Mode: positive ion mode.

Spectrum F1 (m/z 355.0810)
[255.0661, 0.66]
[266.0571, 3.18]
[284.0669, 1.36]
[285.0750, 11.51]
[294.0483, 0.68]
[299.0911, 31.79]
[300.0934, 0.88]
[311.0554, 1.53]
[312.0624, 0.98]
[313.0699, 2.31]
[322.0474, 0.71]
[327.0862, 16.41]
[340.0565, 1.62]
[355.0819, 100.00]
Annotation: Ion C19H15O7+, likely [M+H]+ of C19H14O7; structure open. Eluted at 384 s.
Ranked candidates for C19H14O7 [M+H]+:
COc1cccc2oc3c4c(cc(OC)c3c(=O)c12)OC1OC2OC2C41: 0.18
COc1cccc2oc3c4c(cc(OC)c3c(=O)c12)OC1OC=CC41O: 0.17
COc1ccc(O)c2c(=O)c3c(OC)c4c(cc3oc12)C1C=COC1O4: 0.06
other: 0.59
Annotated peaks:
266.0571 = C16H10O4+•
285.0750 = C16H13O5+
299.0911 = C17H15O5+
311.0554 = C17H11O6+
313.0699 = C17H13O6+
327.0862 = C18H15O6+
355.0819 = C19H15O7+ precursor

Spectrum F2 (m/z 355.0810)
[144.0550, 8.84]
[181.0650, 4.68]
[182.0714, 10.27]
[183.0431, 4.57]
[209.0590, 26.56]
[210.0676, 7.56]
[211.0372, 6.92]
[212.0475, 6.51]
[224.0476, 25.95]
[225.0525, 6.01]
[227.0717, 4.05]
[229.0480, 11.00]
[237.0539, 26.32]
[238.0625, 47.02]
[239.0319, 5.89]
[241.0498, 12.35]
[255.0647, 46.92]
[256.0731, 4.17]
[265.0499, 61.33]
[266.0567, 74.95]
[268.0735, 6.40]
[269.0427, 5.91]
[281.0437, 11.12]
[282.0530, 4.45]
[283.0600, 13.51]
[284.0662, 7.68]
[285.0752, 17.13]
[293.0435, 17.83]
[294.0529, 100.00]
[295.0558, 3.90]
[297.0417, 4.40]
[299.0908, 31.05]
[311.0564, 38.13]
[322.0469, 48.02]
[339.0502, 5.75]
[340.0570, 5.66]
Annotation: Ion C19H15O7+, likely [M+H]+ of C19H14O7; structure open. Eluted at 379 s.
Annotated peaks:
181.0650 = C13H9O+
182.0714 = C13H10O+•
183.0431 = C12H7O2+
209.0590 = C14H9O2+
211.0372 = C13H7O3+
224.0476 = C14H8O3+•
229.0480 = C13H9O4+
237.0539 = C15H9O3+
238.0625 = C15H10O3+•
241.0498 = C14H9O4+
255.0647 = C15H11O4+
265.0499 = C16H9O4+
266.0567 = C16H10O4+•
269.0427 = C15H9O5+
281.0437 = C16H9O5+
283.0600 = C16H11O5+
285.0752 = C16H13O5+
293.0435 = C17H9O5+
294.0529 = C17H10O5+•
299.0908 = C17H15O5+
322.0469 = C18H10O6+•
339.0502 = C18H11O7+

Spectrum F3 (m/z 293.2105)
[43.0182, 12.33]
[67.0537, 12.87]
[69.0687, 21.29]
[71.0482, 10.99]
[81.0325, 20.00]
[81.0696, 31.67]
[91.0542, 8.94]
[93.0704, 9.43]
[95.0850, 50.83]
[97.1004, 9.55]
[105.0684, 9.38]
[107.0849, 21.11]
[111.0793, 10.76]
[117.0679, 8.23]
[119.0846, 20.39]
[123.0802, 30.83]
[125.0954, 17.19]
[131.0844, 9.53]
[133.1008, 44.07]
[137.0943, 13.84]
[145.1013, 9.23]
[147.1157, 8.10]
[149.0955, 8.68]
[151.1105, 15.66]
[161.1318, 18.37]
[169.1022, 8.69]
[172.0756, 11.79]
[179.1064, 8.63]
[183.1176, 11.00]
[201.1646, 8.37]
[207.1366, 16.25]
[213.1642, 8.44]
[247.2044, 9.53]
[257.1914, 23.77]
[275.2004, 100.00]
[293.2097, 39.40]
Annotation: Ion formula C18H29O3+; adduct and structure open. Eluted at 396 s.
Annotated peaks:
43.0182 = C2H3O+
67.0537 = C5H7+
69.0687 = C5H9+
71.0482 = C4H7O+
81.0325 = C5H5O+
81.0696 = C6H9+
91.0542 = C7H7+
93.0704 = C7H9+
95.0850 = C7H11+
97.1004 = C7H13+
107.0849 = C8H11+
111.0793 = C7H11O+
119.0846 = C9H11+
123.0802 = C8H11O+
125.0954 = C8H13O+
131.0844 = C10H11+
133.1008 = C10H13+
145.1013 = C11H13+
147.1157 = C11H15+
149.0955 = C10H13O+
151.1105 = C10H15O+
161.1318 = C12H17+
179.1064 = C11H15O2+
201.1646 = C15H21+
207.1366 = C13H19O2+
213.1642 = C16H21+
247.2044 = C17H27O+
275.2004 = C18H27O2+
293.2097 = C18H29O3+ precursor

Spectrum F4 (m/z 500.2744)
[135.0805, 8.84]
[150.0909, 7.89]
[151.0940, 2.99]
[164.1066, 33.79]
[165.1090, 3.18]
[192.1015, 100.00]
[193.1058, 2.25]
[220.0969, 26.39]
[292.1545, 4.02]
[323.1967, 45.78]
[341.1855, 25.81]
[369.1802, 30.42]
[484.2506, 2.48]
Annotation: Ion C27H38N3O6+, likely [M+H]+ of C27H37N3O6; structure open. Eluted at 388 s.
Annotated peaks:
135.0805 = C9H11O+
150.0909 = C9H12NO+
164.1066 = C10H14NO+
192.1015 = C11H14NO2+
220.0969 = C12H14NO3+
292.1545 = C16H22NO4+
323.1967 = C17H27N2O4+
341.1855 = C20H25N2O3+
369.1802 = C21H25N2O4+

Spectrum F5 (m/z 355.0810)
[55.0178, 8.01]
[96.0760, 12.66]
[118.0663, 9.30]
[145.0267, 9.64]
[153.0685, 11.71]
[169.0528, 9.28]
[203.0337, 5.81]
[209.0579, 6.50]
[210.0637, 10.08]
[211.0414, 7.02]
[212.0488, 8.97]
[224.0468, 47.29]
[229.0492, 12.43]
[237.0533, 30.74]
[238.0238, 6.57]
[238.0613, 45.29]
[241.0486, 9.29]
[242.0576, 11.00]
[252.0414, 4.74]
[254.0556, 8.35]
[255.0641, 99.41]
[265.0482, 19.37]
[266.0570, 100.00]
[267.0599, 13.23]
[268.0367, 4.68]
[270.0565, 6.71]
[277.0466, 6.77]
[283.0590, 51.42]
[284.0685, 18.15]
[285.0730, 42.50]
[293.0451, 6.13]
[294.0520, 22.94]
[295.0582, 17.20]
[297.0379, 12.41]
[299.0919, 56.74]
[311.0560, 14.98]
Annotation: Ion C19H15O7+, likely [M+H]+ of C19H14O7; structure open. Eluted at 390 s.
Annotated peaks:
55.0178 = C3H3O+
153.0685 = C12H9+
203.0337 = C11H7O4+
209.0579 = C14H9O2+
224.0468 = C14H8O3+•
229.0492 = C13H9O4+
237.0533 = C15H9O3+
238.0613 = C15H10O3+•
241.0486 = C14H9O4+
242.0576 = C14H10O4+•
255.0641 = C15H11O4+
265.0482 = C16H9O4+
266.0570 = C16H10O4+•
283.0590 = C16H11O5+
284.0685 = C16H12O5+•
285.0730 = C16H13O5+
293.0451 = C17H9O5+
294.0520 = C17H10O5+•
295.0582 = C17H11O5+
297.0379 = C16H9O6+
299.0919 = C17H15O5+
311.0560 = C17H11O6+

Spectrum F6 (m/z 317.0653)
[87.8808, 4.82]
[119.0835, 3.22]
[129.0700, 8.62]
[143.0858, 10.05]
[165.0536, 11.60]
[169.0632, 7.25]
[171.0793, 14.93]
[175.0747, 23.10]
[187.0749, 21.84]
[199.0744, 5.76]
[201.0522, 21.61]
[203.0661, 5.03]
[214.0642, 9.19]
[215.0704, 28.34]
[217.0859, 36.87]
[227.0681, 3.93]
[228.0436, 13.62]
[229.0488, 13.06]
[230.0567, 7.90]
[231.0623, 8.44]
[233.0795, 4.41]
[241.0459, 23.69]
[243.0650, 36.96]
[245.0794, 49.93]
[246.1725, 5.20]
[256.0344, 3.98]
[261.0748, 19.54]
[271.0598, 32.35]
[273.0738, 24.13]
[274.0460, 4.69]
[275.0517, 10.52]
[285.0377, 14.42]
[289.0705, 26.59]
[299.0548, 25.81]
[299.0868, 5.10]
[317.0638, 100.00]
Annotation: Ion formula C16H13O7+; adduct and structure open. Eluted at 395 s.
Annotated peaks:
129.0700 = C10H9+
165.0536 = C9H9O3+
169.0632 = C12H9O+
171.0793 = C12H11O+
187.0749 = C12H11O2+
199.0744 = C13H11O2+
215.0704 = C13H11O3+
217.0859 = C13H13O3+
227.0681 = C14H11O3+
229.0488 = C13H9O4+
230.0567 = C13H10O4+•
233.0795 = C13H13O4+
243.0650 = C14H11O4+
245.0794 = C14H13O4+
261.0748 = C14H13O5+
271.0598 = C15H11O5+
273.0738 = C15H13O5+
285.0377 = C15H9O6+
289.0705 = C15H13O6+
299.0548 = C16H11O6+
317.0638 = C16H13O7+ precursor

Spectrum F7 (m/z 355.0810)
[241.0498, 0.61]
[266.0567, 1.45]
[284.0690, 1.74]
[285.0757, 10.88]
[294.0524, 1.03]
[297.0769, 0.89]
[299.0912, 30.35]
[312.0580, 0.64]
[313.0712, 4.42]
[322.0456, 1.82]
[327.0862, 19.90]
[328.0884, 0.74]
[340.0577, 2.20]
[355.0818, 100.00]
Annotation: Ion C19H15O7+, likely [M+H]+ of C19H14O7; structure open. Eluted at 386 s.
Ranked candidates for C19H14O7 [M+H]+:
COc1cccc2oc3c4c(cc(OC)c3c(=O)c12)OC1OC2OC2C41: 0.18
COc1cccc2oc3c4c(cc(OC)c3c(=O)c12)OC1OC=CC41O: 0.17
COc1ccc(O)c2c(=O)c3c(OC)c4c(cc3oc12)C1C=COC1O4: 0.06
other: 0.59
Annotated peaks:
285.0757 = C16H13O5+
299.0912 = C17H15O5+
313.0712 = C17H13O6+
327.0862 = C18H15O6+
355.0818 = C19H15O7+ precursor

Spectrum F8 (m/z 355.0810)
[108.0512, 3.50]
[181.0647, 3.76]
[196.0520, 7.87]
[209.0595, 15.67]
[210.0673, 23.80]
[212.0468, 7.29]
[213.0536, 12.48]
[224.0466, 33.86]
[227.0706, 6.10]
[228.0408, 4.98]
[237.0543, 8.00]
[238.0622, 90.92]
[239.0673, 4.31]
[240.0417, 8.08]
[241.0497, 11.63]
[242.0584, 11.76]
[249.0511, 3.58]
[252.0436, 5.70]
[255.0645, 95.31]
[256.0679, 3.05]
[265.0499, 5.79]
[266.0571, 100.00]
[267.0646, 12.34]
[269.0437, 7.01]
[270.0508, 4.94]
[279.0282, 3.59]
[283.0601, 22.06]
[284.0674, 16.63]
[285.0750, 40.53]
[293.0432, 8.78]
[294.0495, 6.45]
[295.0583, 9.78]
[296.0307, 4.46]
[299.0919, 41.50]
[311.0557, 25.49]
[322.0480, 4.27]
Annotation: Ion C19H15O7+, likely [M+H]+ of C19H14O7; structure open. Eluted at 387 s.
Annotated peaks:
209.0595 = C14H9O2+
210.0673 = C14H10O2+•
213.0536 = C13H9O3+
224.0466 = C14H8O3+•
227.0706 = C14H11O3+
237.0543 = C15H9O3+
238.0622 = C15H10O3+•
241.0497 = C14H9O4+
242.0584 = C14H10O4+•
255.0645 = C15H11O4+
265.0499 = C16H9O4+
266.0571 = C16H10O4+•
267.0646 = C16H11O4+
269.0437 = C15H9O5+
283.0601 = C16H11O5+
284.0674 = C16H12O5+•
285.0750 = C16H13O5+
293.0432 = C17H9O5+
295.0583 = C17H11O5+
299.0919 = C17H15O5+
311.0557 = C17H11O6+

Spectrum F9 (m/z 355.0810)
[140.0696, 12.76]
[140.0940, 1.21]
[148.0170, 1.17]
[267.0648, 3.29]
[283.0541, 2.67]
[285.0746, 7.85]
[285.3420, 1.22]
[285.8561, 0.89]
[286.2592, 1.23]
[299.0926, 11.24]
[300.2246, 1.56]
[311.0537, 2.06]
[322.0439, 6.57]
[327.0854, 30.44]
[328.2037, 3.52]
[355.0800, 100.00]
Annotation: Ion formula C19H15O7+; adduct and structure open. Eluted at 392 s.
Annotated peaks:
267.0648 = C16H11O4+
285.0746 = C16H13O5+
299.0926 = C17H15O5+
311.0537 = C17H11O6+
322.0439 = C18H10O6+•
327.0854 = C18H15O6+
355.0800 = C19H15O7+ precursor

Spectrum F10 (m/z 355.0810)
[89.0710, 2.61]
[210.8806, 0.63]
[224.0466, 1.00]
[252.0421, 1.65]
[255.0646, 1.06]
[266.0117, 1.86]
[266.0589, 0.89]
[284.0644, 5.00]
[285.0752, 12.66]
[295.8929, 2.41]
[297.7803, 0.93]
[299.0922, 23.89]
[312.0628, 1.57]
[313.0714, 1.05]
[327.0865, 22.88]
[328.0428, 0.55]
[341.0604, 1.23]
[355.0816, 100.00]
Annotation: Ion C19H15O7+, likely [M+H]+ of C19H14O7; structure open. Eluted at 390 s.
Ranked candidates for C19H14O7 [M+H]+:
COc1cccc2oc3c4c(cc(OC)c3c(=O)c12)OC1OC2OC2C41: 0.18
COc1cccc2oc3c4c(cc(OC)c3c(=O)c12)OC1OC=CC41O: 0.17
COc1ccc(O)c2c(=O)c3c(OC)c4c(cc3oc12)C1C=COC1O4: 0.06
other: 0.59
Annotated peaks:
255.0646 = C15H11O4+
285.0752 = C16H13O5+
299.0922 = C17H15O5+
313.0714 = C17H13O6+
327.0865 = C18H15O6+
355.0816 = C19H15O7+ precursor

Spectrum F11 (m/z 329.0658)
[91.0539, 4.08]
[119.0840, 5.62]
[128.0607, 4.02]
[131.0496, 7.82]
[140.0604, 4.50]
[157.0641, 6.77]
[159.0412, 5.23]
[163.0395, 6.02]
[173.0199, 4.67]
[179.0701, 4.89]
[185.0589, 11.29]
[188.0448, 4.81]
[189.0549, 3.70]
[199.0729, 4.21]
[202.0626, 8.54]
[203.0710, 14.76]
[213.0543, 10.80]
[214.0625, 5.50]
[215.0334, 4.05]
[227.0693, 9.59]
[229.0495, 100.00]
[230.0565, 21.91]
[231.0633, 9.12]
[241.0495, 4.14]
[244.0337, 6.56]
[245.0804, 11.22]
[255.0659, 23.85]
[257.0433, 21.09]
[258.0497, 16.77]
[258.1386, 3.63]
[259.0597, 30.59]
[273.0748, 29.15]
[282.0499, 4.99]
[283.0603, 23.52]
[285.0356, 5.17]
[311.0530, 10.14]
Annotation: Level 3: C17H12O7 | [M+H]+ | Aflatoxin M1 or isomer | COc1cc2c(c3oc(=O)c4c(c13)CCC4=O)C1(O)C=COC1O2. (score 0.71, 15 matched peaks). Eluted at 372 s.
Annotated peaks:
213.0543 = C13H9O3+
227.0693 = C14H11O3+
229.0495 = C13H9O4+
230.0565 = C13H10O4+•
231.0633 = C13H11O4+
241.0495 = C14H9O4+
245.0804 = C14H13O4+
255.0659 = C15H11O4+
257.0433 = C14H9O5+
258.0497 = C14H10O5+•
259.0597 = C14H11O5+
273.0748 = C15H13O5+
283.0603 = C16H11O5+

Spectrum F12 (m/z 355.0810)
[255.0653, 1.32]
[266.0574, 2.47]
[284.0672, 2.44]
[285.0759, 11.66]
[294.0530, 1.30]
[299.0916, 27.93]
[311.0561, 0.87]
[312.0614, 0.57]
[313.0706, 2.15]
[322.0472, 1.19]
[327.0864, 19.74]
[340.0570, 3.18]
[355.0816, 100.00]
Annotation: Ion C19H15O7+, likely [M+H]+ of C19H14O7; structure open. Eluted at 381 s.
Ranked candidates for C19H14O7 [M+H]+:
COc1cccc2oc3c4c(cc(OC)c3c(=O)c12)OC1OC2OC2C41: 0.18
COc1cccc2oc3c4c(cc(OC)c3c(=O)c12)OC1OC=CC41O: 0.17
COc1ccc(O)c2c(=O)c3c(OC)c4c(cc3oc12)C1C=COC1O4: 0.06
other: 0.59
Annotated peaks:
255.0653 = C15H11O4+
285.0759 = C16H13O5+
299.0916 = C17H15O5+
313.0706 = C17H13O6+
327.0864 = C18H15O6+
340.0570 = C18H12O7+•
355.0816 = C19H15O7+ precursor

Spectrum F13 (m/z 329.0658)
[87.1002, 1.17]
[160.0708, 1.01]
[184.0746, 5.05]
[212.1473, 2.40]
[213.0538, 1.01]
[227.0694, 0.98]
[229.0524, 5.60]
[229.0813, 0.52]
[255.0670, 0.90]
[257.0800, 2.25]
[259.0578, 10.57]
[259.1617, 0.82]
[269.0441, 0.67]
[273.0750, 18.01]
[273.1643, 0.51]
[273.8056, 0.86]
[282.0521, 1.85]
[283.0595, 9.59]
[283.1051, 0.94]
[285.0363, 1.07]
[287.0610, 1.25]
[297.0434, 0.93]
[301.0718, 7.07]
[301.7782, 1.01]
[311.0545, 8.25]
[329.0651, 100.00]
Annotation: Formula C17H12O7, ion [M+H]+. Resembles Aflatoxin M1 (COc1cc2c(c3oc(=O)c4c(c13)CCC4=O)C1(O)C=COC1O2) but not peak for peak; possibly an isomer. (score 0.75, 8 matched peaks). Eluted at 376 s.
Annotated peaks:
257.0800 = C15H13O4+
259.0578 = C14H11O5+
273.0750 = C15H13O5+
283.0595 = C16H11O5+
301.0718 = C16H13O6+
329.0651 = C17H13O7+ precursor

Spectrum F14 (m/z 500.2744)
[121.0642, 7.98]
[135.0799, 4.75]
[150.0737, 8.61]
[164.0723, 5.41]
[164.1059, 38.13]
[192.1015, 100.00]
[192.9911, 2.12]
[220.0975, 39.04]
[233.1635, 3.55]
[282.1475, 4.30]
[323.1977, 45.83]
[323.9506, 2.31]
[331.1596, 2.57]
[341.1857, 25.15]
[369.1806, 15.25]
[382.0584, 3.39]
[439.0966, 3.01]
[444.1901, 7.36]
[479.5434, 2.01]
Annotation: Ion C27H38N3O6+, likely [M+H]+ of C27H37N3O6; structure open. Class: Carboxylic acids and derivatives. Eluted at 393 s.
Annotated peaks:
121.0642 = C8H9O+
135.0799 = C9H11O+
164.1059 = C10H14NO+
192.1015 = C11H14NO2+
220.0975 = C12H14NO3+
282.1475 = C18H20NO2+
341.1857 = C20H25N2O3+
369.1806 = C21H25N2O4+

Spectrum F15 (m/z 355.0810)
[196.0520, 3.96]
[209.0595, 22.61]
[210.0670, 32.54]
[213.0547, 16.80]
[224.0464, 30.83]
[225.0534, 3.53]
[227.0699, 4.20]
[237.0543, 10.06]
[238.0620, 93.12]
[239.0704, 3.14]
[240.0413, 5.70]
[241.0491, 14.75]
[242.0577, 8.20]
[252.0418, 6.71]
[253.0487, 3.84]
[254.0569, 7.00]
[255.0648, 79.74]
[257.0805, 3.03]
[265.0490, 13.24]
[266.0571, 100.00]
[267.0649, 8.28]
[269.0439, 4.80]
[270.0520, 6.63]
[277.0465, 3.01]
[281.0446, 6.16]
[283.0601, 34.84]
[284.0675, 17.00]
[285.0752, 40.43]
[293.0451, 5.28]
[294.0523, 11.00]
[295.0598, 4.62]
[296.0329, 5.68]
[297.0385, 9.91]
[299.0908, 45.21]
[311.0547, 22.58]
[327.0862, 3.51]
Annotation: Ion C19H15O7+, likely [M+H]+ of C19H14O7; structure open. Eluted at 381 s.
Annotated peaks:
209.0595 = C14H9O2+
210.0670 = C14H10O2+•
213.0547 = C13H9O3+
224.0464 = C14H8O3+•
227.0699 = C14H11O3+
237.0543 = C15H9O3+
238.0620 = C15H10O3+•
241.0491 = C14H9O4+
255.0648 = C15H11O4+
265.0490 = C16H9O4+
266.0571 = C16H10O4+•
267.0649 = C16H11O4+
269.0439 = C15H9O5+
281.0446 = C16H9O5+
283.0601 = C16H11O5+
284.0675 = C16H12O5+•
285.0752 = C16H13O5+
293.0451 = C17H9O5+
294.0523 = C17H10O5+•
295.0598 = C17H11O5+
297.0385 = C16H9O6+
299.0908 = C17H15O5+
311.0547 = C17H11O6+

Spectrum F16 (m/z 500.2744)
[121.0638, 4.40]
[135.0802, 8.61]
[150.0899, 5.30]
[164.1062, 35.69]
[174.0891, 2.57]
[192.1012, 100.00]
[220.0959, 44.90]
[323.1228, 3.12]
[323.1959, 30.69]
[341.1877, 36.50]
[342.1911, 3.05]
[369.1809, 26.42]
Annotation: Ion C27H38N3O6+, likely [M+H]+ of C27H37N3O6; structure open. Class: Carboxylic acids and derivatives. Eluted at 389 s.
Annotated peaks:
121.0638 = C8H9O+
135.0802 = C9H11O+
150.0899 = C9H12NO+
164.1062 = C10H14NO+
192.1012 = C11H14NO2+
220.0959 = C12H14NO3+
323.1959 = C17H27N2O4+
341.1877 = C25H25O+
369.1809 = C21H25N2O4+

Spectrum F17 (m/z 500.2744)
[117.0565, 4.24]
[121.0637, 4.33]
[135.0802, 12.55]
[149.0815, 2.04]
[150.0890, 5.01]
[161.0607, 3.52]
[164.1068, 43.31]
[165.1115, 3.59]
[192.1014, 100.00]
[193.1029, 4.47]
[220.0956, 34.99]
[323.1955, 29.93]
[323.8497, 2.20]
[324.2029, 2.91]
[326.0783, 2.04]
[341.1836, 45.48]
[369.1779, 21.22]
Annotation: Ion C27H38N3O6+, likely [M+H]+ of C27H37N3O6; structure open. Class: Carboxylic acids and derivatives. Eluted at 390 s.
Annotated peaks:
121.0637 = C8H9O+
135.0802 = C9H11O+
164.1068 = C10H14NO+
192.1014 = C11H14NO2+
220.0956 = C12H14NO3+
323.1955 = C17H27N2O4+
341.1836 = C20H25N2O3+
369.1779 = C21H25N2O4+

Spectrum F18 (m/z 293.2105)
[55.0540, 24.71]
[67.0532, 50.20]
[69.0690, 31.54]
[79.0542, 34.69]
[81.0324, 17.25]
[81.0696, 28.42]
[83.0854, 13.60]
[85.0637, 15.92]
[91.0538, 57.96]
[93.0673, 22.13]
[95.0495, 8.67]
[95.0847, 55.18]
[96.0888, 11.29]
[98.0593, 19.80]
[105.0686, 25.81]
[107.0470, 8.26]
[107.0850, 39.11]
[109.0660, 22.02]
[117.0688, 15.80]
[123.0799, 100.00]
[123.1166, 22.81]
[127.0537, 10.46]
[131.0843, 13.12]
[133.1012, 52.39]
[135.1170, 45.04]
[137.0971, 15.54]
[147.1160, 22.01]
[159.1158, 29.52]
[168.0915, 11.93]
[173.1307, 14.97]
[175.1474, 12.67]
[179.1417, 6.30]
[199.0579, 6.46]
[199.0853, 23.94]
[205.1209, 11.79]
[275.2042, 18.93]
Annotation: Ion formula C18H29O3+; adduct and structure open. Eluted at 397 s.
Annotated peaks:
55.0540 = C4H7+
67.0532 = C5H7+
69.0690 = C5H9+
79.0542 = C6H7+
81.0324 = C5H5O+
81.0696 = C6H9+
83.0854 = C6H11+
85.0637 = C5H9O+
91.0538 = C7H7+
95.0495 = C6H7O+
95.0847 = C7H11+
105.0686 = C8H9+
107.0850 = C8H11+
117.0688 = C9H9+
123.0799 = C8H11O+
123.1166 = C9H15+
127.0537 = C10H7+
131.0843 = C10H11+
133.1012 = C10H13+
135.1170 = C10H15+
147.1160 = C11H15+
159.1158 = C12H15+
175.1474 = C13H19+
179.1417 = C12H19O+
205.1209 = C13H17O2+

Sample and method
Source: Aspergillus section Flavi
Mass spectrometer: Agilent Quadrupole Time-of-Flight LC/MS
Extract: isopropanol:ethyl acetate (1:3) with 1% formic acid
Time: 7 days
Material: agar culture plugs
Medium: Czapek yeast agar (CYA)
Project: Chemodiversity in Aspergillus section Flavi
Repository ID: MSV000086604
